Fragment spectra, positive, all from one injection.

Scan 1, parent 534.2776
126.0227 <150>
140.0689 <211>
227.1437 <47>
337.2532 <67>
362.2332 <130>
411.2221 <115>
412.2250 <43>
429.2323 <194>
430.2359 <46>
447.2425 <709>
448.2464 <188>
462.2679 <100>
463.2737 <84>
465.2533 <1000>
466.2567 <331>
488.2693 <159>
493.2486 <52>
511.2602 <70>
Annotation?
No annotation. It comes off at 233 s.

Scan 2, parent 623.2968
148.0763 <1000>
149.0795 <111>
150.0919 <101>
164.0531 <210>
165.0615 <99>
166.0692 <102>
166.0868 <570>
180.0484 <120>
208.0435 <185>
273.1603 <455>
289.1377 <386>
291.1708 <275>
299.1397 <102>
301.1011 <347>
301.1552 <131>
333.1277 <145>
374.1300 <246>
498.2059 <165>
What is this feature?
Not annotated. It comes off at 235 s.

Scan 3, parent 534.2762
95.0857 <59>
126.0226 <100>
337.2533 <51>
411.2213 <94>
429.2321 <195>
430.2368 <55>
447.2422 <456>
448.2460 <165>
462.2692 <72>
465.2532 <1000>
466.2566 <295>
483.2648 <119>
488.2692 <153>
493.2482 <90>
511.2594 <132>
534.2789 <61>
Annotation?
No annotation. It comes off at 243 s.

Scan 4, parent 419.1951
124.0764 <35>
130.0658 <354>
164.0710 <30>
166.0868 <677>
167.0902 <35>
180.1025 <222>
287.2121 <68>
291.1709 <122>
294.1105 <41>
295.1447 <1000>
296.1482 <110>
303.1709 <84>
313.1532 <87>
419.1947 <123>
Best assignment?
Unknown. It comes off at 246 s.

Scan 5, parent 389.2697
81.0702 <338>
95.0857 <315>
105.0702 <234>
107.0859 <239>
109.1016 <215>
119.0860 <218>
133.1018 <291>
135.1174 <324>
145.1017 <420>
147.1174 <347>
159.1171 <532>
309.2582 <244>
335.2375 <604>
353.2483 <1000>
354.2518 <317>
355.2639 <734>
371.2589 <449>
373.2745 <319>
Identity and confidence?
The ion is C24H37O4+. Class: Steroids and steroid derivatives. It comes off at 248 s.
Annotated peaks: m/z 371.2589 C24H35O3+ | m/z 353.2483 C24H33O2+ | m/z 335.2375 C24H31O+ | m/z 309.2582 C23H33+ | m/z 159.1171 C12H15+ | m/z 147.1174 C11H15+ | m/z 145.1017 C11H13+ | m/z 135.1174 C10H15+ | m/z 133.1018 C10H13+ | m/z 119.0860 C9H11+ | m/z 109.1016 C8H13+ | m/z 107.0859 C8H11+ | m/z 105.0702 C8H9+ | m/z 95.0857 C7H11+ | m/z 81.0702 C6H9+

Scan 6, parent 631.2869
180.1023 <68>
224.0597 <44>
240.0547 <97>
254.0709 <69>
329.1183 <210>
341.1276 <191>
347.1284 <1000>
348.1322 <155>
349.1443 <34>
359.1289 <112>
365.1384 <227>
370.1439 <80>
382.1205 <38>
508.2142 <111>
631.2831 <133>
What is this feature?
Unknown. It comes off at 265 s.

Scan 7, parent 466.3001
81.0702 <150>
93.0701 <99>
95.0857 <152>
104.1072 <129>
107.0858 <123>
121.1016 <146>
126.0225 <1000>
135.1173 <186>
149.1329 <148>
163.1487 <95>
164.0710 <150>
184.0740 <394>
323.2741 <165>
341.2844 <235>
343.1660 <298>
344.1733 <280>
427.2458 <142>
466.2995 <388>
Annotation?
Level 4: C26H44NO4S+. It comes off at 269 s.
Annotated peaks: m/z 466.2995 C26H44NO4S+ (precursor) | m/z 341.2844 C24H37O+ | m/z 323.2741 C24H35+ | m/z 184.0740 C9H12O4+• | m/z 164.0710 C9H10NO2+ | m/z 163.1487 C12H19+ | m/z 149.1329 C11H17+ | m/z 135.1173 C10H15+ | m/z 126.0225 C2H8NO3S+ | m/z 121.1016 C9H13+ | m/z 107.0858 C8H11+ | m/z 104.1072 C5H14NO+ | m/z 95.0857 C7H11+ | m/z 93.0701 C7H9+ | m/z 81.0702 C6H9+

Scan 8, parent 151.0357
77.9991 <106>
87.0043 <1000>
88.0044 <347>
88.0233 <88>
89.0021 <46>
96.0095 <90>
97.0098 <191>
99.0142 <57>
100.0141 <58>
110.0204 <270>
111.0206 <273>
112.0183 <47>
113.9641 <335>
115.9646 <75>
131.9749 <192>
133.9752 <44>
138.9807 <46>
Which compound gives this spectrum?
Not annotated. It comes off at 272 s.

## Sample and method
Sample origin: Mus musculus
Instrument: Q-Exactive
Preparation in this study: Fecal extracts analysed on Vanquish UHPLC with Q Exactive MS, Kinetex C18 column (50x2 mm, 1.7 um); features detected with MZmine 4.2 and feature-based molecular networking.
Material: feces
Genotype: Apoe knockout
Data set: ApoEKO IHC mousegut
MassIVE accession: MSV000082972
